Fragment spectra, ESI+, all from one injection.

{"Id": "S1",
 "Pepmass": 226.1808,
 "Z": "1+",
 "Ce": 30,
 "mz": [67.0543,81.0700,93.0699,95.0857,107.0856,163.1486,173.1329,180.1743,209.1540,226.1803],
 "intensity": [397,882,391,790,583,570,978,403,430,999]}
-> The ion is C13H24NO2+. Eluted at 127 s.
Fragment ions: 67.0543 C5H7+ loss of C8H17NO2; 81.0700 C6H9+ loss of C7H15NO2; 93.0699 C7H9+ loss of C6H15NO2; 95.0857 C7H11+ loss of C6H13NO2; 107.0856 C8H11+ loss of C5H13NO2; 163.1486 C12H19+ loss of CH5NO2; 173.1329 C13H17+ loss of 2 H2O + NH3; 180.1743 C12H22N+ loss of CH2O2; 209.1540 C13H21O2+ loss of NH3; 226.1803 C13H24NO2+ (precursor)

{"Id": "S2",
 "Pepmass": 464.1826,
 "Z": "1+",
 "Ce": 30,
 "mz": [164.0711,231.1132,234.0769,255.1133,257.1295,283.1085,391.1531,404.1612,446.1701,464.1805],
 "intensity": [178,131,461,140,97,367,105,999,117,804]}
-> Ion C25H26N3O6+, likely [M+H]+ of C25H25N3O6; structure open. Likely class: Tetrapyrroles and derivatives. Eluted at 128 s.
Fragment ions: 164.0711 C9H10NO2+; 231.1132 C13H15N2O2+; 234.0769 C12H12NO4+; 255.1133 C15H15N2O2+; 257.1295 C15H17N2O2+; 283.1085 C16H15N2O3+ loss of C9H11NO3; 391.1531 C22H21N3O4+•; 404.1612 C23H22N3O4+ loss of C2H4O2; 464.1805 C25H26N3O6+ (precursor)

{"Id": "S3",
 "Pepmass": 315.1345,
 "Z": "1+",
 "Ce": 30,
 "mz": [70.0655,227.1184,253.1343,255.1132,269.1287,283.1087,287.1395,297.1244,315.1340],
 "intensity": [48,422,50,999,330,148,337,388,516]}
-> Ion C17H19N2O4+, likely [M+H]+ of C17H18N2O4; structure open. Eluted at 128 s.
Fragment ions: 70.0655 C4H8N+; 227.1184 C14H15N2O+ loss of C3H4O3; 253.1343 C16H17N2O+ loss of CH2O3; 255.1132 C15H15N2O2+ loss of C2H4O2; 269.1287 C16H17N2O2+ loss of CH2O2; 283.1087 C16H15N2O3+ loss of CH4O; 287.1395 C16H19N2O3+ loss of CO; 297.1244 C17H17N2O3+ loss of H2O; 315.1340 C17H19N2O4+ (precursor)

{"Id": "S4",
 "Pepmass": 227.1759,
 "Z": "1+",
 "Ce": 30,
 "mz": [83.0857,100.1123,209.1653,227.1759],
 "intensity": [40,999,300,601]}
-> The ion is C12H23N2O2+. Eluted at 128 s.
Fragment ions: 83.0857 C6H11+ loss of C6H12N2O2; 100.1123 C6H14N+ loss of C6H9NO2; 209.1653 C12H21N2O+ loss of H2O; 227.1759 C12H23N2O2+ (precursor)

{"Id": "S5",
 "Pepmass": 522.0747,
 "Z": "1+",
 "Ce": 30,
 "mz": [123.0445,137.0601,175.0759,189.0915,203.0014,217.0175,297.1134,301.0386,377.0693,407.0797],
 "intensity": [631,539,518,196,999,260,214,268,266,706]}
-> Ion C19H24NO12S2+, likely [M+NH4]+ of C19H20O12S2; structure open. Likely class: Furanoid lignans. Eluted at 129 s.
Possible structures for C19H20O12S2 [M+NH4]+ (probability): COc1cc(C2OCC3C(c4ccc(OS(=O)(=O)O)c(O)c4)OCC23)ccc1OS(=O)(=O)O (in silico) 9%; COc1cc(C2OCC3C(c4ccc(O)c(OS(=O)(=O)O)c4)OCC23)ccc1OS(=O)(=O)O (in silico) 6%; none of these 85%
Fragment ions: 123.0445 C7H7O2+; 137.0601 C8H9O2+; 175.0759 C11H11O2+; 189.0915 C12H13O2+; 203.0014 C7H7O5S+; 217.0175 C8H9O5S+; 297.1134 C18H17O4+; 301.0386 C12H13O7S+; 377.0693 C18H17O7S+ loss of CH7NO5S

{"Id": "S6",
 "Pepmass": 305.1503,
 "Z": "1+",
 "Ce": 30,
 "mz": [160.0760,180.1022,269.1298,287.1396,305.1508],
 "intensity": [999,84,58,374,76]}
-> Ion C16H21N2O4+, likely [M+H]+ of C16H20N2O4; structure open. Likely class: Indoles and derivatives. Eluted at 129 s.
Possible structures for C16H20N2O4 [M+H]+ (probability): O=C(O)CCCCC(=O)NCCc1c[nH]c2ccc(O)cc12 (in silico) 20%; none of these 80%
Fragment ions: 160.0760 C10H10NO+ loss of C6H11NO3; 180.1022 C10H14NO2+ loss of C6H7NO2; 269.1298 C16H17N2O2+ loss of 2 H2O; 287.1396 C16H19N2O3+ loss of H2O; 305.1508 C16H21N2O4+ (precursor)

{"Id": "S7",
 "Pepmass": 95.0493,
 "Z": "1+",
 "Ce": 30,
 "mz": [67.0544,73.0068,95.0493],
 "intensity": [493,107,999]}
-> The ion is C6H7O+. Eluted at 130 s.
Fragment ions: 67.0544 C5H7+ loss of CO; 95.0493 C6H7O+ (precursor)

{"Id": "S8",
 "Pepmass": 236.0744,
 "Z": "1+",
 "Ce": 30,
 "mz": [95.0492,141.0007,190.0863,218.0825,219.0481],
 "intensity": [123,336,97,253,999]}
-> Diphenylsulfone, O=S(=O)(c1ccccc1)c1ccccc1; C12H10O2S, [M+NH4]+. No standard was run. Likely class: Benzene and substituted derivatives. Eluted at 130 s.
Possible structures for C12H10O2S [M+NH4]+ (probability): Diphenylsulfone, O=S(=O)(c1ccccc1)c1ccccc1 94%; none of these 6%
Fragment ions: 95.0492 C6H7O+ loss of C6H7NOS; 141.0007 C6H5O2S+ (*S(=O)(=O)c1ccccc1); 190.0863 C11H12NO2+ loss of CH2S; 219.0481 C12H11O2S+ loss of NH3

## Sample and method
Organism: Homo sapiens
Acquired on: Thermo Q Exactive Plus Orbitrap
Sample metadata: material: jejunum lumen supernatant; time: time point 10; method: HILIC, positive mode; factor: Time point 10
Dataset: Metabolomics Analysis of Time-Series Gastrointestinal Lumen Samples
